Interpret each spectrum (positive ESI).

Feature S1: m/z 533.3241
126.022 = 37 C2H8NO3S+;
208.064 = 17 C7H14NO4S+;
213.164 = 19 C16H21+;
227.143 = 17 C16H19O+;
249.184 = 30;
319.240 = 17;
337.251 = 52;
410.289 = 68;
462.265 = 100 C26H40NO4S+ loss of H9NO3;
463.270 = 28
Call: Formula C26H45NO7S, ion [M+NH4]+. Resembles Taurocholic acid (CC(CCC(=O)NCCS(=O)(=O)O)C1CCC2C3C(O)CC4CC(O)CCC4(C)C3CC(O)C12C) but not peak for peak; possibly an isomer. Eluted at 2.3 min.

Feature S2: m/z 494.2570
126.022 = 82 C2H8NO3S+;
183.117 = 23 C14H15+;
199.148 = 28 C15H19+;
208.064 = 48 C7H14NO4S+;
209.132 = 100 C16H17+;
227.143 = 56 C16H19O+;
333.219 = 39 C24H29O+;
337.251 = 49 C24H33O+;
351.232 = 31 C24H31O2+;
462.264 = 32
Call: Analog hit: Taurocholic acid | CC(CCC(=O)NCCS(=O)(=O)O)C1CCC2C3C(O)CC4CC(O)CCC4(C)C3CC(O)C12C | [M+H-2H2O]+ | delta +13.9793 | +O -H2. Ion formula C26H40NO6S+. The scaffold is a hypothesis. Eluted at 2.2 min.

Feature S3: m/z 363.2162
107.087 = 56;
109.064 = 50 C7H9O+;
121.064 = 92 C8H9O+;
123.080 = 100 C8H11O+;
147.117 = 78 C11H15+;
151.076 = 59 C9H11O2+;
159.118 = 74 C12H15+;
281.191 = 65 C20H25O+ loss of CH6O4;
299.200 = 52 C20H27O2+ loss of CH2O2 + H2O;
309.183 = 52 C21H25O2+ loss of 3 H2O
Call: Likely formula C21H30O5 ([M+H]+, ion C21H31O5+). Confidence 0.95. Eluted at 2.3 min.
Ranked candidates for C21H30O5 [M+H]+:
0.13 Hydrocortisone, CC12CCC(=O)C=C1CCC1C2C(O)CC2(C)C1CCC2(O)C(=O)CO
0.07 6-Hydroxycorticosterone, CC12CCC(=O)C=C1C(O)CC1C2C(O)CC2(C)C(C(=O)CO)CCC12
0.06 CC12CCC(=O)C=C1CCC1C2C(O)CC2(C=O)C(C(O)CO)CCC12
0.05 CC12CCC(=O)C=C1CCC1C2C(O)CC2(C)C(C(=O)C(O)O)CCC12
0.69 something else

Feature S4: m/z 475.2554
116.070 = 31 C5H10NO2+;
136.076 = 51 C8H10NO+;
143.118 = 18 C7H15N2O+;
169.133 = 48 C9H17N2O+;
170.058 = 18;
197.129 = 68 C10H17N2O2+;
233.129 = 100 C13H17N2O2+;
261.123 = 44 C14H17N2O3+;
279.134 = 43 C14H19N2O4+;
360.190 = 21 C19H26N3O4+
Call: Likely formula C24H34N4O6 ([M+H]+, ion C24H35N4O6+). Likely class: Polypeptides. Confidence 0.94. Eluted at 1.9 min.
Ranked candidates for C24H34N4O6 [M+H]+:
0.23 CC(C)C(N)C(=O)N1CCCC1C(=O)NC(Cc1ccc(O)cc1)C(=O)N1CCCC1C(=O)O (in silico)
0.77 something else

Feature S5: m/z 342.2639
85.029 = 100 C4H5O2+;
95.085 = 9 C7H11+;
121.101 = 20 C9H13+;
144.102 = 39 C7H14NO2+;
157.052 = 9;
163.147 = 17;
181.159 = 13 C12H21O+;
199.170 = 10 C12H23O2+;
283.187 = 41;
342.263 = 45 precursor
Call: Ion formula C19H36NO4+; adduct and structure open. Likely class: Fatty Acyls. Confidence 1.00. Eluted at 2.7 min.

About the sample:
Organism or sample type: Mus musculus
Acquired on: impact
Genotype: ApoE knockout
Material: feces
Project: ApoE-Knockout Mice Hypoxia Antibiotics
Accession: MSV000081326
